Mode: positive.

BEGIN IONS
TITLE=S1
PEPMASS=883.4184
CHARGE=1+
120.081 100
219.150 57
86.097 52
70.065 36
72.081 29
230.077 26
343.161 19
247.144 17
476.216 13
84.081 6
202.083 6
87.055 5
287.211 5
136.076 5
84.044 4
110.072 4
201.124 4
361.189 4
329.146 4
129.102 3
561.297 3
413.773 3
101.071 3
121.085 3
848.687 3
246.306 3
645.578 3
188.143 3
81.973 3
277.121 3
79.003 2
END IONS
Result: Ion C42H59N8O13+, likely [M+H]+ of C42H58N8O13; structure open. (p = 0.94). tR 203 s.
Peak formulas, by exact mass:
70.065 = C4H8N+
72.081 = C4H10N+
84.044 = C4H6NO+
84.081 = C5H10N+
86.097 = C5H12N+
87.055 = C3H7N2O+
110.072 = C5H8N3+
120.081 = C8H10N+
136.076 = C8H10NO+
219.150 = C13H19N2O+
230.077 = C8H12N3O5+
247.144 = C14H19N2O2+
287.211 = C18H27N2O+
Chance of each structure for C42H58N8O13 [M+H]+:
CCC(C)C(NC(=O)C(CC(=O)O)NC(=O)C(CC(N)=O)NC(=O)C(NC(=O)C(N)Cc1ccccc1)C(C)C)C(=O)NC(Cc1ccccc1)C(=O)NC(CCC(=O)O)C(=O)O (in silico) 0.11
other 0.89

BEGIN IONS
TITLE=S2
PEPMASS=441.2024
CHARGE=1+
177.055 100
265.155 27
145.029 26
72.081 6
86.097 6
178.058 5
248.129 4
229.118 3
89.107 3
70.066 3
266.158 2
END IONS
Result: Formula C24H28N2O6, ion [M+H]+. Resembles Diferuloyl putrescine (COc1cc(C=CC(=O)NCCCCNC(=O)C=Cc2ccc(O)c(OC)c2)ccc1O) but not peak for peak; possibly an isomer. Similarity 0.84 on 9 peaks. tR 205 s.
Peak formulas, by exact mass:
145.029 = C9H5O2+
177.055 = C10H9O3+
248.129 = C14H18NO3+
265.155 = C14H21N2O3+

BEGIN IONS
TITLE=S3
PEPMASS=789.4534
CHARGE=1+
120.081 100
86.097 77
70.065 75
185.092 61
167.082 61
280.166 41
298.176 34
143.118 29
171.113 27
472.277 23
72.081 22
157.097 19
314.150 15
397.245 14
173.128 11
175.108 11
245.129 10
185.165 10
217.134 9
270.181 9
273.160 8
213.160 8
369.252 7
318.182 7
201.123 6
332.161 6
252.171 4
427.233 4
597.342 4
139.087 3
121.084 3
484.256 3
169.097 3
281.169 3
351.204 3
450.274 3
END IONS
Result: Ion C38H61N8O10+, likely [M+H]+ of C38H60N8O10; structure open. (p = 0.95). tR 206 s.
Peak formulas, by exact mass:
70.065 = C4H8N+
72.081 = C4H10N+
86.097 = C5H12N+
120.081 = C8H10N+
143.118 = C7H15N2O+
157.097 = C7H13N2O2+
167.082 = C8H11N2O2+
171.113 = C8H15N2O2+
173.128 = C8H17N2O2+
175.108 = C7H15N2O3+
185.092 = C8H13N2O3+
185.165 = C10H21N2O+
201.123 = C9H17N2O3+
213.160 = C11H21N2O2+
217.134 = C13H17N2O+
245.129 = C14H17N2O2+
252.171 = C13H22N3O2+
270.181 = C13H24N3O3+
273.160 = C16H21N2O2+
280.166 = C14H22N3O3+
298.176 = C14H24N3O4+
314.150 = C17H20N3O3+
318.182 = C17H24N3O3+
369.252 = C19H29N8+
472.277 = C21H38N5O7+

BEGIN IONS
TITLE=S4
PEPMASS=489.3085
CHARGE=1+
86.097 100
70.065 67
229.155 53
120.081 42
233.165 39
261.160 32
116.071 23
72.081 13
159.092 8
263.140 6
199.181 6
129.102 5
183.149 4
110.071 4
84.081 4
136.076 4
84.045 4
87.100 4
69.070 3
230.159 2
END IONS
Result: Ion formula C26H41N4O5+; adduct and structure open. Class: Polypeptides. (p = 1.00). tR 207 s.
Peak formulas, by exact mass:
70.065 = C4H8N+
72.081 = C4H10N+
86.097 = C5H12N+
116.071 = C5H10NO2+
120.081 = C8H10N+
159.092 = C10H11N2+
183.149 = C10H19N2O+
199.181 = C11H23N2O+
229.155 = C11H21N2O3+
233.165 = C14H21N2O+
261.160 = C15H21N2O2+
263.140 = C14H19N2O3+

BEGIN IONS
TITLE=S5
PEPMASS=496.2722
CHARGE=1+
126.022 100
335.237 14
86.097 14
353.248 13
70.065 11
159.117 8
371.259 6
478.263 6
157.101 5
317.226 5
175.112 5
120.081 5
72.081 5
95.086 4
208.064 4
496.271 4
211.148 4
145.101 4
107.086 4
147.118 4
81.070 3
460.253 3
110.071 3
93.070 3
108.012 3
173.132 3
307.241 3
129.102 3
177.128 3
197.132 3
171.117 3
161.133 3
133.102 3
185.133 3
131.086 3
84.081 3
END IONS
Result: Ion formula C26H42NO6S+; adduct and structure open. Class: Steroids and steroid derivatives. (p = 0.99). tR 208 s.
Peak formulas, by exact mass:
70.065 = C4H8N+
72.081 = C4H10N+
86.097 = C5H12N+
95.086 = C7H11+
107.086 = C8H11+
120.081 = C8H10N+
126.022 = C2H8NO3S+
145.101 = C11H13+
157.101 = C12H13+
159.117 = C12H15+
175.112 = C12H15O+
208.064 = C7H14NO4S+
211.148 = C16H19+
317.226 = C24H29+
335.237 = C24H31O+
353.248 = C24H33O2+
371.259 = C24H35O3+
478.263 = C26H40NO5S+ (H2O lost)
496.271 = C26H42NO6S+ precursor
Chance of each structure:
CC(CCC(=O)NCCS(=O)(=O)O)C1CCC2C3=CCC4CC(O)CCC4(C)C3CC(=O)C21C as [M+H]+ (in silico) 0.08
7-oxo-taurodeoxycholate, CC(CCC(=O)NCCS(=O)(=O)O)C1CCC2C3C(=O)CC4CC(O)CCC4(C)C3CC(O)C12C as [M+H-H2O]+ 0.05
other 0.87

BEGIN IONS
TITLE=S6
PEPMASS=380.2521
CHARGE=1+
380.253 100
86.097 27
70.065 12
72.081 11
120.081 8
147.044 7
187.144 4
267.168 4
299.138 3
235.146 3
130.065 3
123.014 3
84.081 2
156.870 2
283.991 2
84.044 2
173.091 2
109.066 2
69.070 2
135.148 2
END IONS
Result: Ion C18H35N3NaO4+, likely [M+Na]+ of C18H35N3O4; structure open. Another ion of the same compound would help confirm this. (p = 0.92). tR 209 s.
Peak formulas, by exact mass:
69.070 = C5H9+
70.065 = C4H8N+
72.081 = C4H10N+
84.044 = C4H6NO+
84.081 = C5H10N+
86.097 = C5H12N+
109.066 = C7H9O+
120.081 = C8H10N+
130.065 = C9H8N+
147.044 = C9H7O2+
187.144 = C9H19N2O2+
267.168 = C12H24N2NaO3+
380.253 = C18H35N3NaO4+ precursor

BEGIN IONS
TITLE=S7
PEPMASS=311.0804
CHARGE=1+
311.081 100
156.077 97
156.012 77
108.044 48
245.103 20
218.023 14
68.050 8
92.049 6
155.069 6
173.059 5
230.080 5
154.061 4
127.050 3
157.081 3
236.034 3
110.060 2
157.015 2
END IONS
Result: [M+H]+ of Sulfadimethoxine (C12H14N4O4S); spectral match. c1(OC)nc(NS(=O)(=O)c2ccc(N)cc2)cc(OC)n1 Alternative with the same formula: Sulfadoxine (COc1ncnc(NS(=O)(=O)c2ccc(N)cc2)c1OC). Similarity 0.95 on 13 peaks. tR 209 s.
Peak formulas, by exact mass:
92.049 = C6H6N+
108.044 = C6H6NO+
110.060 = C6H8NO+
127.050 = C5H7N2O2+
154.061 = C6H8N3O2+
156.012 = C6H6NO2S+
156.077 = C6H10N3O2+
218.023 = C6H8N3O4S+ (C6H7N lost)
245.103 = C12H13N4O2+ (H2O2S lost)
311.081 = C12H15N4O4S+ precursor

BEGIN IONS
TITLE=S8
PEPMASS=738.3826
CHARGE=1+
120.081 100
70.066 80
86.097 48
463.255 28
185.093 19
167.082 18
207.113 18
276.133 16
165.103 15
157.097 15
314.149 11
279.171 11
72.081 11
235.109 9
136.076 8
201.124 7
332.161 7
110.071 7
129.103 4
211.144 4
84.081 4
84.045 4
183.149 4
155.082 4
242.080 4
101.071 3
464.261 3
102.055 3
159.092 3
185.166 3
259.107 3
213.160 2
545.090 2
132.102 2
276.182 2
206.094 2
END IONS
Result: Ion C37H52N7O9+, likely [M+H]+ of C37H51N7O9; structure open. (p = 0.97). tR 210 s.
Peak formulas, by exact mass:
70.066 = C4H8N+
72.081 = C4H10N+
84.045 = C4H6NO+
84.081 = C5H10N+
86.097 = C5H12N+
110.071 = C5H8N3+
120.081 = C8H10N+
136.076 = C8H10NO+
155.082 = C7H11N2O2+
157.097 = C7H13N2O2+
165.103 = C9H13N2O+
167.082 = C8H11N2O2+
183.149 = C10H19N2O+
185.093 = C8H13N2O3+
201.124 = C9H17N2O3+
207.113 = C11H15N2O2+
211.144 = C11H19N2O2+
235.109 = C12H15N2O3+
276.133 = C12H16N6O2+•
279.171 = C15H23N2O3+
463.255 = C23H35N4O6+

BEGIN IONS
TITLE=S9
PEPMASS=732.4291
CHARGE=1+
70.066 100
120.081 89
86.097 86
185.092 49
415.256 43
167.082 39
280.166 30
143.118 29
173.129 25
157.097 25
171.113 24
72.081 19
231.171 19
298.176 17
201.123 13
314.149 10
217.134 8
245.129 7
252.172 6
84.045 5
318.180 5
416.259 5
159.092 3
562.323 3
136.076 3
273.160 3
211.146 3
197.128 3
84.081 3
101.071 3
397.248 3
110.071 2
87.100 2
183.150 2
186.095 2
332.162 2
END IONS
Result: Ion C36H58N7O9+, likely [M+H]+ of C36H57N7O9; structure open. (p = 0.96). tR 216 s.
Peak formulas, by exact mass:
70.066 = C4H8N+
72.081 = C4H10N+
84.045 = C4H6NO+
86.097 = C5H12N+
120.081 = C8H10N+
143.118 = C7H15N2O+
157.097 = C7H13N2O2+
167.082 = C8H11N2O2+
171.113 = C8H15N2O2+
173.129 = C8H17N2O2+
185.092 = C8H13N2O3+
201.123 = C9H17N2O3+
217.134 = C13H17N2O+
231.171 = C11H23N2O3+
245.129 = C14H17N2O2+
280.166 = C14H22N3O3+
298.176 = C14H24N3O4+
415.256 = C19H35N4O6+

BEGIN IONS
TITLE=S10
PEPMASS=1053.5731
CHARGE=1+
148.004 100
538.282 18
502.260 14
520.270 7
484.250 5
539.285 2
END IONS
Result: Ion formula C52H90N2NaO14S2+; adduct and structure open. (p = 1.00). tR 217 s.
Chance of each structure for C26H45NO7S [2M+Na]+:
taurohyocholic acid, CC(CCC(=O)NCCS(=O)(=O)O)C1CCC2C3C(O)C(O)C4CC(O)CCC4(C)C3CCC12C 0.13
Taurocholic acid, CC(CCC(=O)NCCS(=O)(=O)O)C1CCC2C3C(O)CC4CC(O)CCC4(C)C3CC(O)C12C 0.07
other 0.80

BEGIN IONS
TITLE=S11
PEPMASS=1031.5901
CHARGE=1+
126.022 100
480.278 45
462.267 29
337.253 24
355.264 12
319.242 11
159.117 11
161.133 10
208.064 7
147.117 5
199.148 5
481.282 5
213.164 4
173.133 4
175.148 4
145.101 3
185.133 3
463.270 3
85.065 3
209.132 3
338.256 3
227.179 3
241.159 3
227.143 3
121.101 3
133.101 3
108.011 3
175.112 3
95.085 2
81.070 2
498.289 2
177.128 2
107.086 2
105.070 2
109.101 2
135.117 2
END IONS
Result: Ion formula C52H91N2O14S2+; adduct and structure open. (p = 1.00). tR 218 s.
Peak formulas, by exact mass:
126.022 = C2H8NO3S+
147.117 = C11H15+
159.117 = C12H15+
161.133 = C12H17+
173.133 = C13H17+
175.148 = C13H19+
199.148 = C15H19+
208.064 = C7H14NO4S+
213.164 = C16H21+
355.264 = C24H35O2+
462.267 = C26H40NO4S+
480.278 = C26H42NO5S+
Chance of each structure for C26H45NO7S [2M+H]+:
taurohyocholic acid, CC(CCC(=O)NCCS(=O)(=O)O)C1CCC2C3C(O)C(O)C4CC(O)CCC4(C)C3CCC12C 0.30
other 0.70

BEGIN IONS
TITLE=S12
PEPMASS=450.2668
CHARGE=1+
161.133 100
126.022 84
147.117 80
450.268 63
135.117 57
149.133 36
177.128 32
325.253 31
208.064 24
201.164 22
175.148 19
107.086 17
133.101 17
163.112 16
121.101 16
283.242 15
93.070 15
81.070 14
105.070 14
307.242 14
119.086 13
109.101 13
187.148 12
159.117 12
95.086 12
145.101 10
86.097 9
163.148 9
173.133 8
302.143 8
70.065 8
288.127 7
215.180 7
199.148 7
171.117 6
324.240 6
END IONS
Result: Ion formula C25H40NO4S+; adduct and structure open. (p = 0.99). tR 218 s.
Peak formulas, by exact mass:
70.065 = C4H8N+
81.070 = C6H9+
86.097 = C5H12N+
93.070 = C7H9+
95.086 = C7H11+
105.070 = C8H9+
107.086 = C8H11+
109.101 = C8H13+
119.086 = C9H11+
121.101 = C9H13+
126.022 = C2H8NO3S+
133.101 = C10H13+
135.117 = C10H15+
145.101 = C11H13+
147.117 = C11H15+
149.133 = C11H17+
159.117 = C12H15+
161.133 = C12H17+
163.112 = C11H15O+
163.148 = C12H19+
171.117 = C13H15+
173.133 = C13H17+
175.148 = C13H19+
177.128 = C12H17O+
187.148 = C14H19+
199.148 = C15H19+
201.164 = C15H21+
208.064 = C7H14NO4S+
215.180 = C16H23+
283.242 = C21H31+
288.127 = C13H22NO4S+
302.143 = C14H24NO4S+
307.242 = C23H31+
325.253 = C23H33O+
450.268 = C25H40NO4S+ precursor

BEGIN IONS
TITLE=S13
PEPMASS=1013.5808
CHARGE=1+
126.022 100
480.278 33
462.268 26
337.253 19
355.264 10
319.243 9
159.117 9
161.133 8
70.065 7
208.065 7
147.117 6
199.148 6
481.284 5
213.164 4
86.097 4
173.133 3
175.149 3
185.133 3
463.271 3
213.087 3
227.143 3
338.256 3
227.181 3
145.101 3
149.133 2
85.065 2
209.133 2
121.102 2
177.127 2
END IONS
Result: Ion formula C52H89N2O13S2+; adduct and structure open. Another ion of the same compound would help confirm this. (p = 0.98). tR 218 s.
Peak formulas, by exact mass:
70.065 = C4H8N+
86.097 = C5H12N+
126.022 = C2H8NO3S+
147.117 = C11H15+
159.117 = C12H15+
161.133 = C12H17+
199.148 = C15H19+
208.065 = C7H14NO4S+
213.164 = C16H21+
319.243 = C24H31+
355.264 = C24H35O2+
462.268 = C26H40NO4S+
480.278 = C26H42NO5S+

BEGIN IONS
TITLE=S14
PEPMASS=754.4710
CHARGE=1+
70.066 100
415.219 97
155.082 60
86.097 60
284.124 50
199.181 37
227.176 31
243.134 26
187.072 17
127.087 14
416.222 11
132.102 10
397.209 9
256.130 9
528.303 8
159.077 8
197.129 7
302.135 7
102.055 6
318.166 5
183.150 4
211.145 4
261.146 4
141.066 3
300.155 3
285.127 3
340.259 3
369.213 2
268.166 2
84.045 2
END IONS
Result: Ion C36H64N7O10+, likely [M+H]+ of C36H63N7O10; structure open. (p = 0.93). tR 221 s.
Peak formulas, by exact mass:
70.066 = C4H8N+
86.097 = C5H12N+
102.055 = C4H8NO2+
127.087 = C6H11N2O+
132.102 = C6H14NO2+
155.082 = C7H11N2O2+
159.077 = C6H11N2O3+
183.150 = C10H19N2O+
187.072 = C7H11N2O4+
197.129 = C10H17N2O2+
199.181 = C11H23N2O+
211.145 = C11H19N2O2+
227.176 = C12H23N2O2+
243.134 = C11H19N2O4+
256.130 = C11H18N3O4+
284.124 = C12H18N3O5+
302.135 = C12H20N3O6+
318.166 = C13H24N3O6+
415.219 = C18H31N4O7+
528.303 = C24H42N5O8+

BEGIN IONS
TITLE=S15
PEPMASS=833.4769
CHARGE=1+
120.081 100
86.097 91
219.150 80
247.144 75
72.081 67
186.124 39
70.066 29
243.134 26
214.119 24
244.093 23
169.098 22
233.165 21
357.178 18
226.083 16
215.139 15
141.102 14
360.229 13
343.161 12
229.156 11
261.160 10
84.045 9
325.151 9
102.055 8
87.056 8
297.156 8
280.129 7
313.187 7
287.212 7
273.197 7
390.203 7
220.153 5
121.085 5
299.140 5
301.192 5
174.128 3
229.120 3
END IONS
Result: Ion formula C40H65N8O11+; adduct and structure open. Class: Carboxylic acids and derivatives. (p = 0.90). tR 221 s.
Peak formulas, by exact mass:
70.066 = C4H8N+
72.081 = C4H10N+
84.045 = C4H6NO+
86.097 = C5H12N+
87.056 = C3H7N2O+
102.055 = C4H8NO2+
120.081 = C8H10N+
141.102 = C7H13N2O+
169.098 = C8H13N2O2+
186.124 = C8H16N3O2+
214.119 = C9H16N3O3+
215.139 = C10H19N2O3+
219.150 = C13H19N2O+
226.083 = C9H12N3O4+
233.165 = C14H21N2O+
243.134 = C11H19N2O4+
244.093 = C9H14N3O5+
247.144 = C14H19N2O2+
261.160 = C15H21N2O2+
273.197 = C17H25N2O+
280.129 = C13H18N3O4+
287.212 = C18H27N2O+
299.140 = C17H19N2O3+
301.192 = C18H25N2O2+
360.229 = C20H30N3O3+

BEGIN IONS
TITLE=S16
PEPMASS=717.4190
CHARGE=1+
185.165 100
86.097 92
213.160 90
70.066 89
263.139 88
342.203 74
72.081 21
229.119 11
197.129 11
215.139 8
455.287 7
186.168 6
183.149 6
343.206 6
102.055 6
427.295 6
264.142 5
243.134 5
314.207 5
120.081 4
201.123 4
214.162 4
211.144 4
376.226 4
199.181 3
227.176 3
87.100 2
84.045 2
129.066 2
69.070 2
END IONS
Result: Ion C36H57N6O9+, likely [M+H]+ of C36H56N6O9; structure open. Class: Carboxylic acids and derivatives. (p = 0.96). tR 221 s.
Peak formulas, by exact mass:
70.066 = C4H8N+
72.081 = C4H10N+
86.097 = C5H12N+
102.055 = C4H8NO2+
120.081 = C8H10N+
183.149 = C10H19N2O+
185.165 = C10H21N2O+
197.129 = C10H17N2O2+
201.123 = C9H17N2O3+
213.160 = C11H21N2O2+
215.139 = C10H19N2O3+
229.119 = C10H17N2O4+
243.134 = C11H19N2O4+
263.139 = C14H19N2O3+
314.207 = C15H28N3O4+
342.203 = C16H28N3O5+
455.287 = C22H39N4O6+
Chance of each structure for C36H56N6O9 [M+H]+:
CCC(C)C(N)C(=O)NC(C(=O)NC(CCC(=O)O)C(=O)NC(C(=O)N1CCCC1C(=O)NC(Cc1ccccc1)C(=O)O)C(C)CC)C(C)C (in silico) 0.10
other 0.90

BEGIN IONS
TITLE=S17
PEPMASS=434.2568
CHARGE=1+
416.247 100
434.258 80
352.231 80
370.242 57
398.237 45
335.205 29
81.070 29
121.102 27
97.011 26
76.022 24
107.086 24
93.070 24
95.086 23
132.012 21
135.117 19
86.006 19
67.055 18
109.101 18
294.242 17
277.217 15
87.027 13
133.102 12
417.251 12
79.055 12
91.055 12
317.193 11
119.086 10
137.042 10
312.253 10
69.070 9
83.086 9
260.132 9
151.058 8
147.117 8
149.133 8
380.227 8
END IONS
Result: Ion C21H40NO6S+, likely [M+H]+ of C21H39NO6S; structure open. (p = 0.97). tR 225 s.
Peak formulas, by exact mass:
67.055 = C5H7+
69.070 = C5H9+
76.022 = C2H6NS+
79.055 = C6H7+
81.070 = C6H9+
83.086 = C6H11+
86.006 = C3H4NS+
87.027 = C4H7S+
91.055 = C7H7+
93.070 = C7H9+
95.086 = C7H11+
97.011 = C5H5S+
107.086 = C8H11+
109.101 = C8H13+
119.086 = C9H11+
121.102 = C9H13+
132.012 = C4H6NO2S+
133.102 = C10H13+
135.117 = C10H15+
137.042 = C8H9S+
147.117 = C11H15+
149.133 = C11H17+
151.058 = C9H11S+
260.132 = C12H22NO3S+
277.217 = C18H29O2+
294.242 = C18H32NO2+
312.253 = C18H34NO3+
317.193 = C20H29OS+
335.205 = C20H31O2S+ (CH9NO4 lost)
352.231 = C20H34NO2S+ (CH6O4 lost)
370.242 = C20H36NO3S+ (CH2O2 + H2O lost)
380.227 = C21H34NO3S+ (3 H2O lost)
398.237 = C21H36NO4S+ (2 H2O lost)
416.247 = C21H38NO5S+ (H2O lost)
434.258 = C21H40NO6S+ precursor

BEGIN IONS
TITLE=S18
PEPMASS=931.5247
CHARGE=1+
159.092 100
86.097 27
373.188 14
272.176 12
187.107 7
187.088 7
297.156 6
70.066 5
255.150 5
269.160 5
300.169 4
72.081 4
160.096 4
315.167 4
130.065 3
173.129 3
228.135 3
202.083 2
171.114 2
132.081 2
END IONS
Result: Ion formula C44H71N10O12+; adduct and structure open. (p = 0.94). tR 230 s.
Peak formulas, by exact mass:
70.066 = C4H8N+
72.081 = C4H10N+
86.097 = C5H12N+
159.092 = C10H11N2+
187.107 = C8H15N2O3+
255.150 = C16H19N2O+
272.176 = C16H22N3O+
300.169 = C13H18N9+

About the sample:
Organism or sample type: Mus musculus
MS platform: Q Exactive
Material: jejunum
Extract: methanol-water (1:1)
Method: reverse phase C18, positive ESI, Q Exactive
Project: ABX 3D Mouse Plates 1-16
